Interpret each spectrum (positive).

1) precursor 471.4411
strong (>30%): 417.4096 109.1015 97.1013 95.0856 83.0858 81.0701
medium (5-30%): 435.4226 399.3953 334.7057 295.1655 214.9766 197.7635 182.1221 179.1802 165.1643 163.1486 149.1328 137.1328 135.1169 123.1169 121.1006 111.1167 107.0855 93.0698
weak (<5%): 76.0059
Ion C29H59O4+, likely [M+H]+ of C29H58O4; structure open. Estimated probability 0.95. RT = 392 s.
Assigned peaks: 417.4096: C29H53O+ (3 H2O lost) | 179.1802: C13H23+ | 165.1643: C12H21+ | 163.1486: C12H19+ | 149.1328: C11H17+ | 137.1328: C10H17+ | 135.1169: C10H15+ | 123.1169: C9H15+ | 121.1006: C9H13+ | 111.1167: C8H15+ | 109.1015: C8H13+ | 107.0855: C8H11+ | 97.1013: C7H13+ | 95.0856: C7H11+ | 93.0698: C7H9+ | 83.0858: C6H11+ | 81.0701: C6H9+

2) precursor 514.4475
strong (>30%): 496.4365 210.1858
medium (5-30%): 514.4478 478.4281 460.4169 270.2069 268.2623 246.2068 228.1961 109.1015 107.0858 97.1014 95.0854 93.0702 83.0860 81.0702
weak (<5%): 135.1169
Ion C30H60NO5+, likely [M+H]+ of C30H59NO5; structure open. Likely class: Sphingolipids. Estimated probability 0.97. RT = 399 s.
Assigned peaks: 514.4478: precursor | 496.4365: C30H58NO4+ (H2O lost) | 478.4281: C30H56NO3+ (2 H2O lost) | 460.4169: C30H54NO2+ (3 H2O lost) | 270.2069: C15H28NO3+ | 246.2068: C13H28NO3+ | 228.1961: C13H26NO2+ | 210.1858: C13H24NO+ | 135.1169: C10H15+ | 109.1015: C8H13+ | 107.0858: C8H11+ | 97.1014: C7H13+ | 95.0854: C7H11+ | 93.0702: C7H9+ | 83.0860: C6H11+ | 81.0702: C6H9+

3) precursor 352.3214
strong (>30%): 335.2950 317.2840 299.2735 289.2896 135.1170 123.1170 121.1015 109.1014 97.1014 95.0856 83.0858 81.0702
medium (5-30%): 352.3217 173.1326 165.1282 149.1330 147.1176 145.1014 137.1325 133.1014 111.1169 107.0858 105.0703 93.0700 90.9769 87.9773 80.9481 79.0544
The ion is C22H42NO2+. Estimated probability 0.96. RT = 403 s.
Assigned peaks: 352.3217: precursor | 335.2950: C22H39O2+ (NH3 lost) | 317.2840: C22H37O+ (H2O + NH3 lost) | 299.2735: C22H35+ (2 H2O + NH3 lost) | 289.2896: C21H37+ (CH5NO2 lost) | 173.1326: C13H17+ | 165.1282: C11H17O+ | 149.1330: C11H17+ | 147.1176: C11H15+ | 145.1014: C11H13+ | 137.1325: C10H17+ | 135.1170: C10H15+ | 133.1014: C10H13+ | 123.1170: C9H15+ | 121.1015: C9H13+ | 111.1169: C8H15+ | 109.1014: C8H13+ | 107.0858: C8H11+ | 105.0703: C8H9+ | 97.1014: C7H13+ | 95.0856: C7H11+ | 93.0700: C7H9+ | 83.0858: C6H11+ | 81.0702: C6H9+ | 79.0544: C6H7+

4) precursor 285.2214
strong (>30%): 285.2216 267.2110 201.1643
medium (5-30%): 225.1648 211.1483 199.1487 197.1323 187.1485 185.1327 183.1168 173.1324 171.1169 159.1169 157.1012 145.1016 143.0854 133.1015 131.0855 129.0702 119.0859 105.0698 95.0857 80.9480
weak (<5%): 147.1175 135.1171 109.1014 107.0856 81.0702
The ion is C20H29O+. Likely class: Fatty Acyls. Estimated probability 1.00. RT = 363 s.
Assigned peaks: 285.2216: precursor | 267.2110: C20H27+ (H2O lost) | 225.1648: C17H21+ (C3H8O lost) | 211.1483: C16H19+ (C4H10O lost) | 201.1643: C15H21+ (C5H8O lost) | 199.1487: C15H19+ (C5H10O lost) | 197.1323: C15H17+ (C5H12O lost) | 187.1485: C14H19+ (C6H10O lost) | 185.1327: C14H17+ | 183.1168: C14H15+ | 173.1324: C13H17+ | 171.1169: C13H15+ | 159.1169: C12H15+ | 157.1012: C12H13+ | 147.1175: C11H15+ | 145.1016: C11H13+ | 143.0854: C11H11+ | 135.1171: C10H15+ | 133.1015: C10H13+ | 131.0855: C10H11+ | 129.0702: C10H9+ | 119.0859: C9H11+ | 109.1014: C8H13+ | 107.0856: C8H11+ | 105.0698: C8H9+ | 95.0857: C7H11+ | 81.0702: C6H9+

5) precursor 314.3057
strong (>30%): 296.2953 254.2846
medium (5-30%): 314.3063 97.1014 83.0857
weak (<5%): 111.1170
Ion C19H40NO2+, likely [M+H]+ of C19H39NO2; structure open. Estimated probability 0.96. RT = 364 s.
Assigned peaks: 314.3063: precursor | 296.2953: C19H38NO+ (H2O lost) | 254.2846: C17H36N+ (C2H4O2 lost) | 111.1170: C8H15+ | 97.1014: C7H13+ | 83.0857: C6H11+
Possible structures for C19H39NO2 [M+H]+ (probability): CCCCCCCCCCCCCCC(O)C(C)NC(C)=O (in silico) 10% | not listed 90%

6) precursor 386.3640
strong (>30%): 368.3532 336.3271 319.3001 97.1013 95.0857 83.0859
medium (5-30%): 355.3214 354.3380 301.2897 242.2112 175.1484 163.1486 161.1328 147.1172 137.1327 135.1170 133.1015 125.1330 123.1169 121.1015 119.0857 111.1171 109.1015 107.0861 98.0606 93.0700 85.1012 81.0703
Ion C23H48NO3+, likely [M+H]+ of C23H47NO3; structure open. Estimated probability 0.88. RT = 372 s.
Assigned peaks: 368.3532: C23H46NO2+ (H2O lost) | 355.3214: C22H43O3+ (CH5N lost) | 354.3380: C22H44NO2+ (CH4O lost) | 336.3271: C22H42NO+ (CH6O2 lost) | 319.3001: C22H39O+ (CH9NO2 lost) | 301.2897: C22H37+ (CH11NO3 lost) | 242.2112: C14H28NO2+ | 175.1484: C13H19+ | 163.1486: C12H19+ | 161.1328: C12H17+ | 147.1172: C11H15+ | 137.1327: C10H17+ | 135.1170: C10H15+ | 133.1015: C10H13+ | 125.1330: C9H17+ | 123.1169: C9H15+ | 121.1015: C9H13+ | 119.0857: C9H11+ | 111.1171: C8H15+ | 109.1015: C8H13+ | 107.0861: C8H11+ | 98.0606: C5H8NO+ | 97.1013: C7H13+ | 95.0857: C7H11+ | 93.0700: C7H9+ | 85.1012: C6H13+ | 83.0859: C6H11+ | 81.0703: C6H9+

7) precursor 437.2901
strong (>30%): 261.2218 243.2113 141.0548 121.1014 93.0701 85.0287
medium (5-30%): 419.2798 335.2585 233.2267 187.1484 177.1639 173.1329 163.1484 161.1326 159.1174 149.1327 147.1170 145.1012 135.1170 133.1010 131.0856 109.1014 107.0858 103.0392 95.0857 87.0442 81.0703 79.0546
The ion is C25H41O6+. Estimated probability 1.00. RT = 370 s.
Assigned peaks: 419.2798: C25H39O5+ (H2O lost) | 335.2585: C21H35O3+ | 261.2218: C18H29O+ | 243.2113: C18H27+ | 233.2267: C17H29+ | 187.1484: C14H19+ | 177.1639: C13H21+ | 173.1329: C13H17+ | 163.1484: C12H19+ | 161.1326: C12H17+ | 159.1174: C12H15+ | 149.1327: C11H17+ | 147.1170: C11H15+ | 145.1012: C11H13+ | 141.0548: C7H9O3+ | 135.1170: C10H15+ | 133.1010: C10H13+ | 131.0856: C10H11+ | 121.1014: C9H13+ | 109.1014: C8H13+ | 107.0858: C8H11+ | 103.0392: C4H7O3+ | 95.0857: C7H11+ | 93.0701: C7H9+ | 87.0442: C4H7O2+ | 85.0287: C4H5O2+ | 81.0703: C6H9+ | 79.0546: C6H7+

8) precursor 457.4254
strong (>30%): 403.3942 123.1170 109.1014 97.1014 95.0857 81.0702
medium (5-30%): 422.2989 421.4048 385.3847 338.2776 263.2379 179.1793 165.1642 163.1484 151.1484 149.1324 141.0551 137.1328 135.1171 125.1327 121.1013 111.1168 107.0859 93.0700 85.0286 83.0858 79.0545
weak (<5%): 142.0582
Ion C28H57O4+, likely [M+H]+ of C28H56O4; structure open. Estimated probability 0.90. RT = 388 s.
Assigned peaks: 421.4048: C28H53O2+ (2 H2O lost) | 403.3942: C28H51O+ (3 H2O lost) | 385.3847: C28H49+ (H8O4 lost) | 179.1793: C13H23+ | 165.1642: C12H21+ | 163.1484: C12H19+ | 151.1484: C11H19+ | 149.1324: C11H17+ | 137.1328: C10H17+ | 135.1171: C10H15+ | 125.1327: C9H17+ | 123.1170: C9H15+ | 121.1013: C9H13+ | 111.1168: C8H15+ | 109.1014: C8H13+ | 107.0859: C8H11+ | 97.1014: C7H13+ | 95.0857: C7H11+ | 93.0700: C7H9+ | 85.0286: C4H5O2+ | 83.0858: C6H11+ | 81.0702: C6H9+ | 79.0545: C6H7+
Possible structures for C28H56O4 [M+H]+ (probability): 2-[1,2,2-tris(2-hydroxyethyl)cycloicosyl]ethanol, OCCC1(CCO)CCCCCCCCCCCCCCCCCCC1(CCO)CCO 10% | [1,2,2-tris(hydroxymethyl)cyclotetracosyl]methanol, OCC1(CO)CCCCCCCCCCCCCCCCCCCCCCC1(CO)CO 4% | not listed 86%

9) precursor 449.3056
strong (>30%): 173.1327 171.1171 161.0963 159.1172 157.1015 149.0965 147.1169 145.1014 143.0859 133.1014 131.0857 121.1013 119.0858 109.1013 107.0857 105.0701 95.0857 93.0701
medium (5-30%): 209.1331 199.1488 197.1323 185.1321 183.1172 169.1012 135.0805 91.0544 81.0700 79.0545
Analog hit: cholic acid | CC(CCC(=O)O)C1CCC2C3C(O)CC4CC(O)CCC4(C)C3CC(O)C12C | [M+H-2H2O]+ | delta +76.0313 | +C6H4. Ion formula C30H41O3+. Treat the relationship as a lead only. RT = 377 s.
Assigned peaks: 209.1331: C16H17+ | 199.1488: C15H19+ | 197.1323: C15H17+ | 185.1321: C14H17+ | 183.1172: C14H15+ | 173.1327: C13H17+ | 171.1171: C13H15+ | 169.1012: C13H13+ | 161.0963: C11H13O+ | 159.1172: C12H15+ | 157.1015: C12H13+ | 147.1169: C11H15+ | 145.1014: C11H13+ | 143.0859: C11H11+ | 133.1014: C10H13+ | 131.0857: C10H11+ | 121.1013: C9H13+ | 119.0858: C9H11+ | 109.1013: C8H13+ | 107.0857: C8H11+ | 105.0701: C8H9+ | 95.0857: C7H11+ | 93.0701: C7H9+ | 91.0544: C7H7+ | 81.0700: C6H9+ | 79.0545: C6H7+

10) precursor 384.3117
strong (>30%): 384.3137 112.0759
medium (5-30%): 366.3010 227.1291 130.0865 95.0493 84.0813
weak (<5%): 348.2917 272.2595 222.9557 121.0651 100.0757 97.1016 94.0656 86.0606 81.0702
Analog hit: 3-hydroxyhexadecanoyl GABA | CCCCCCCCCCCCCC(O)CC(=O)NCCCC(=O)O | [M+H]+ | delta +26.0157 | +C2H2. So [M+H]+ of C22H41NO4. The formula is firmer than the structure. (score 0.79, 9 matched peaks). RT = 363 s.
Assigned peaks: 384.3137: precursor | 366.3010: C22H40NO3+ (H2O lost) | 348.2917: C22H38NO2+ (2 H2O lost) | 130.0865: C6H12NO2+ | 112.0759: C6H10NO+ | 97.1016: C7H13+ | 95.0493: C6H7O+ | 86.0606: C4H8NO+ | 81.0702: C6H9+

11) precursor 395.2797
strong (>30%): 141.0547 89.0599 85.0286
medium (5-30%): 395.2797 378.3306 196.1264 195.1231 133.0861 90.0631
The ion is C23H39O5+. Estimated probability 0.90. RT = 383 s.
Assigned peaks: 395.2797: precursor | 195.1231: C8H19O5+ | 141.0547: C7H9O3+ | 85.0286: C4H5O2+

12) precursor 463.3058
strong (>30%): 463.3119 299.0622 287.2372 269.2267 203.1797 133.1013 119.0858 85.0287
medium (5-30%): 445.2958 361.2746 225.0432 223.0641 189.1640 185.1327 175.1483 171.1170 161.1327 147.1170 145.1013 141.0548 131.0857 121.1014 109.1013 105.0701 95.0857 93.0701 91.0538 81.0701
Ion C27H43O6+, likely [M+H]+ of C27H42O6; structure open. Estimated probability 0.93. RT = 385 s.
Assigned peaks: 445.2958: C27H41O5+ (H2O lost) | 361.2746: C23H37O3+ | 287.2372: C20H31O+ | 269.2267: C20H29+ | 203.1797: C15H23+ | 189.1640: C14H21+ | 185.1327: C14H17+ | 175.1483: C13H19+ | 171.1170: C13H15+ | 161.1327: C12H17+ | 147.1170: C11H15+ | 145.1013: C11H13+ | 141.0548: C7H9O3+ | 133.1013: C10H13+ | 131.0857: C10H11+ | 121.1014: C9H13+ | 119.0858: C9H11+ | 109.1013: C8H13+ | 105.0701: C8H9+ | 95.0857: C7H11+ | 93.0701: C7H9+ | 91.0538: C7H7+ | 85.0287: C4H5O2+ | 81.0701: C6H9+
Possible structures for C27H42O6 [M+H]+ (probability): C=C(COCC(O)COC(=O)CCCC=CCC=CCC=CCC=CCCCCC)C(=O)O 31% | not listed 69%

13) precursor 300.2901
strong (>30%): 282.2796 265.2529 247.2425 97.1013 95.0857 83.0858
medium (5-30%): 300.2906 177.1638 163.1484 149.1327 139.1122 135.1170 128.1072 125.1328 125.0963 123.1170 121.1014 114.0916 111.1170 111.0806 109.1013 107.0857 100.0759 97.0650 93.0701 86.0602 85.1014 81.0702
The ion is C18H38NO2+. Estimated probability 1.00. RT = 377 s.
Assigned peaks: 300.2906: precursor | 282.2796: C18H36NO+ (H2O lost) | 265.2529: C18H33O+ (H2O + NH3 lost) | 247.2425: C18H31+ (2 H2O + NH3 lost) | 163.1484: C12H19+ | 149.1327: C11H17+ | 139.1122: C9H15O+ | 135.1170: C10H15+ | 128.1072: C7H14NO+ | 125.1328: C9H17+ | 125.0963: C8H13O+ | 123.1170: C9H15+ | 121.1014: C9H13+ | 114.0916: C6H12NO+ | 111.1170: C8H15+ | 111.0806: C7H11O+ | 109.1013: C8H13+ | 107.0857: C8H11+ | 100.0759: C5H10NO+ | 97.1013: C7H13+ | 97.0650: C6H9O+ | 95.0857: C7H11+ | 93.0701: C7H9+ | 86.0602: C4H8NO+ | 85.1014: C6H13+ | 83.0858: C6H11+ | 81.0702: C6H9+

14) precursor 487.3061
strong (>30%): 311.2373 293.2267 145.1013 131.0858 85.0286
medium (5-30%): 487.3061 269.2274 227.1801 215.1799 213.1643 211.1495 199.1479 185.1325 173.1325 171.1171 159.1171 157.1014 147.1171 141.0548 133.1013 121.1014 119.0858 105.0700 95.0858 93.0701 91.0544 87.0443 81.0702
The ion is C29H43O6+. Estimated probability 0.99. RT = 379 s.
Assigned peaks: 487.3061: precursor | 311.2373: C22H31O+ | 293.2267: C22H29+ | 269.2274: C20H29+ | 227.1801: C17H23+ | 215.1799: C16H23+ | 213.1643: C16H21+ | 211.1495: C16H19+ | 199.1479: C15H19+ | 185.1325: C14H17+ | 173.1325: C13H17+ | 171.1171: C13H15+ | 159.1171: C12H15+ | 157.1014: C12H13+ | 147.1171: C11H15+ | 145.1013: C11H13+ | 141.0548: C7H9O3+ | 133.1013: C10H13+ | 131.0858: C10H11+ | 121.1014: C9H13+ | 119.0858: C9H11+ | 105.0700: C8H9+ | 95.0858: C7H11+ | 93.0701: C7H9+ | 91.0544: C7H7+ | 87.0443: C4H7O2+ | 85.0286: C4H5O2+ | 81.0702: C6H9+

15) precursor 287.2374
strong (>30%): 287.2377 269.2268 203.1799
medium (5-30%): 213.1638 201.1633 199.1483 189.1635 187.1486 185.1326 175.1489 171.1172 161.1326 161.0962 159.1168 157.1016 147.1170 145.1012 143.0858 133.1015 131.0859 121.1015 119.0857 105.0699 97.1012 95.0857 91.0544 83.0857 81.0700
The ion is C20H31O+. Estimated probability 1.00. RT = 393 s.
Assigned peaks: 287.2377: precursor | 269.2268: C20H29+ (H2O lost) | 213.1638: C16H21+ (C4H10O lost) | 203.1799: C15H23+ (C5H8O lost) | 201.1633: C15H21+ (C5H10O lost) | 199.1483: C15H19+ (C5H12O lost) | 189.1635: C14H21+ (C6H10O lost) | 187.1486: C14H19+ | 185.1326: C14H17+ | 175.1489: C13H19+ | 171.1172: C13H15+ | 161.1326: C12H17+ | 161.0962: C11H13O+ | 159.1168: C12H15+ | 157.1016: C12H13+ | 147.1170: C11H15+ | 145.1012: C11H13+ | 143.0858: C11H11+ | 133.1015: C10H13+ | 131.0859: C10H11+ | 121.1015: C9H13+ | 119.0857: C9H11+ | 105.0699: C8H9+ | 97.1012: C7H13+ | 95.0857: C7H11+ | 91.0544: C7H7+ | 83.0857: C6H11+ | 81.0700: C6H9+

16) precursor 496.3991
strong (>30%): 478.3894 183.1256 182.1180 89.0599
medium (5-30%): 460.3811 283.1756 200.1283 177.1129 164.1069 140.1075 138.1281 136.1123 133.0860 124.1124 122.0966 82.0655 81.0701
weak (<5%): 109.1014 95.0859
The ion is C29H54NO5+. Estimated probability 0.90. RT = 400 s.
Assigned peaks: 478.3894: C29H52NO4+ (H2O lost) | 460.3811: C29H50NO3+ (2 H2O lost) | 200.1283: C10H18NO3+ | 182.1180: C10H16NO2+ | 164.1069: C10H14NO+ | 140.1075: C8H14NO+ | 138.1281: C9H16N+ | 136.1123: C9H14N+ | 124.1124: C8H14N+ | 122.0966: C8H12N+ | 109.1014: C8H13+ | 95.0859: C7H11+ | 82.0655: C5H8N+ | 81.0701: C6H9+

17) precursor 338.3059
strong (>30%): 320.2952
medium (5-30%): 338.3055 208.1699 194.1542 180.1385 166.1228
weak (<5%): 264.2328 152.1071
Ion C21H40NO2+, likely [M+H]+ of C21H39NO2; structure open. Estimated probability 0.82. RT = 383 s.
Assigned peaks: 338.3055: precursor | 320.2952: C21H38NO+ (H2O lost) | 264.2328: C17H30NO+ (C4H10O lost) | 208.1699: C13H22NO+ | 194.1542: C12H20NO+ | 180.1385: C11H18NO+ | 166.1228: C10H16NO+ | 152.1071: C9H14NO+
Possible structures for C21H39NO2 [M+H]+ (probability): 18-(4,5-dihydro-1,3-oxazol-2-yl)octadec-9-en-7-ol, CCCCCCC(O)CC=CCCCCCCCCC1=NCCO1 12% | 17-(5-methyl-4,5-dihydro-1,3-oxazol-2-yl)heptadec-9-en-7-ol, CCCCCCC(O)CC=CCCCCCCCC1=NCC(C)O1 8% | 17-(5,6-dihydro-4H-1,3-oxazin-2-yl)heptadec-9-en-7-ol, CCCCCCC(O)CC=CCCCCCCCC1=NCCCO1 7% | not listed 73%

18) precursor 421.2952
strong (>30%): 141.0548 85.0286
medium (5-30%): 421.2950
The ion is C25H41O5+. This ion alone may not settle the call. Estimated probability 0.94. RT = 400 s.
Assigned peaks: 421.2950: precursor | 141.0548: C7H9O3+ | 85.0286: C4H5O2+

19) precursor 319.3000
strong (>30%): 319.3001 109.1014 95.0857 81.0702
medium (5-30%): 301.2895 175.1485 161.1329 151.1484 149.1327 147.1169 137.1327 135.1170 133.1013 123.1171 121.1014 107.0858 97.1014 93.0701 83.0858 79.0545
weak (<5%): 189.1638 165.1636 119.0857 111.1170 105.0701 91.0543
The ion is C22H39O+. Estimated probability 1.00. RT = 368 s.
Assigned peaks: 319.3001: precursor | 301.2895: C22H37+ (H2O lost) | 189.1638: C14H21+ | 175.1485: C13H19+ | 165.1636: C12H21+ | 161.1329: C12H17+ | 151.1484: C11H19+ | 149.1327: C11H17+ | 147.1169: C11H15+ | 137.1327: C10H17+ | 135.1170: C10H15+ | 133.1013: C10H13+ | 123.1171: C9H15+ | 121.1014: C9H13+ | 119.0857: C9H11+ | 111.1170: C8H15+ | 109.1014: C8H13+ | 107.0858: C8H11+ | 105.0701: C8H9+ | 97.1014: C7H13+ | 95.0857: C7H11+ | 93.0701: C7H9+ | 91.0543: C7H7+ | 83.0858: C6H11+ | 81.0702: C6H9+ | 79.0545: C6H7+

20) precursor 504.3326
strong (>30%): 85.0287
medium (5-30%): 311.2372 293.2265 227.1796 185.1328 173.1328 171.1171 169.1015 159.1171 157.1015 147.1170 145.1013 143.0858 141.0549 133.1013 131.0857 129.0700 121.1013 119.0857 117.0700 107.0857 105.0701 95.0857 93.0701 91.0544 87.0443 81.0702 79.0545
The ion is C29H46NO6+. Estimated probability 0.93. RT = 379 s.
Assigned peaks: 311.2372: C22H31O+ | 293.2265: C22H29+ | 227.1796: C17H23+ | 185.1328: C14H17+ | 173.1328: C13H17+ | 171.1171: C13H15+ | 169.1015: C13H13+ | 159.1171: C12H15+ | 157.1015: C12H13+ | 147.1170: C11H15+ | 145.1013: C11H13+ | 143.0858: C11H11+ | 141.0549: C7H9O3+ | 133.1013: C10H13+ | 131.0857: C10H11+ | 129.0700: C10H9+ | 121.1013: C9H13+ | 119.0857: C9H11+ | 117.0700: C9H9+ | 107.0857: C8H11+ | 105.0701: C8H9+ | 95.0857: C7H11+ | 93.0701: C7H9+ | 91.0544: C7H7+ | 87.0443: C4H7O2+ | 85.0287: C4H5O2+ | 81.0702: C6H9+ | 79.0545: C6H7+

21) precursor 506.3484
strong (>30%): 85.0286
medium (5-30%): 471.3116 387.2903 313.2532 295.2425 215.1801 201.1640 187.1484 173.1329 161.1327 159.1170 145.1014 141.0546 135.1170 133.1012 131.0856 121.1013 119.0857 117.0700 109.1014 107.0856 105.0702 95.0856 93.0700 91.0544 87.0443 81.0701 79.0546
The ion is C29H48NO6+. Estimated probability 0.99. RT = 396 s.
Assigned peaks: 471.3116: C29H43O5+ (H2O + NH3 lost) | 387.2903: C25H39O3+ | 313.2532: C22H33O+ | 295.2425: C22H31+ | 215.1801: C16H23+ | 201.1640: C15H21+ | 187.1484: C14H19+ | 173.1329: C13H17+ | 161.1327: C12H17+ | 159.1170: C12H15+ | 145.1014: C11H13+ | 141.0546: C7H9O3+ | 135.1170: C10H15+ | 133.1012: C10H13+ | 131.0856: C10H11+ | 121.1013: C9H13+ | 119.0857: C9H11+ | 117.0700: C9H9+ | 109.1014: C8H13+ | 107.0856: C8H11+ | 105.0702: C8H9+ | 95.0856: C7H11+ | 93.0700: C7H9+ | 91.0544: C7H7+ | 87.0443: C4H7O2+ | 85.0286: C4H5O2+ | 81.0701: C6H9+ | 79.0546: C6H7+

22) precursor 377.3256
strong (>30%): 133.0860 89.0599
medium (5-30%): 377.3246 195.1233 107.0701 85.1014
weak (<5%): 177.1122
Ion C21H45O5+, likely [M+H]+ of C21H44O5; structure open. Estimated probability 0.98. RT = 383 s.
Assigned peaks: 377.3246: precursor | 195.1233: C8H19O5+ | 107.0701: C4H11O3+ | 85.1014: C6H13+
Possible structures for C21H44O5 [M+H]+ (probability): 2-[2-[2-(2-tridecoxyethoxy)ethoxy]ethoxy]ethanol, CCCCCCCCCCCCCOCCOCCOCCOCCO 43% | 2-[2-[2-[2-(11-methyldodecoxy)ethoxy]ethoxy]ethoxy]ethanol, CC(C)CCCCCCCCCCOCCOCCOCCOCCO 5% | not listed 52%

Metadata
Source given for the study: intertidal stromatolite eubacteria ensemble
MS platform: Q Exactive
Study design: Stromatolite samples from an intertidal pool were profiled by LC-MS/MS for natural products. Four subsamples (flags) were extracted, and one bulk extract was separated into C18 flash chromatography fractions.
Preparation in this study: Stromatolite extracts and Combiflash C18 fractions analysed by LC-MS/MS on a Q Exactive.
Setting: intertidal pool
Title: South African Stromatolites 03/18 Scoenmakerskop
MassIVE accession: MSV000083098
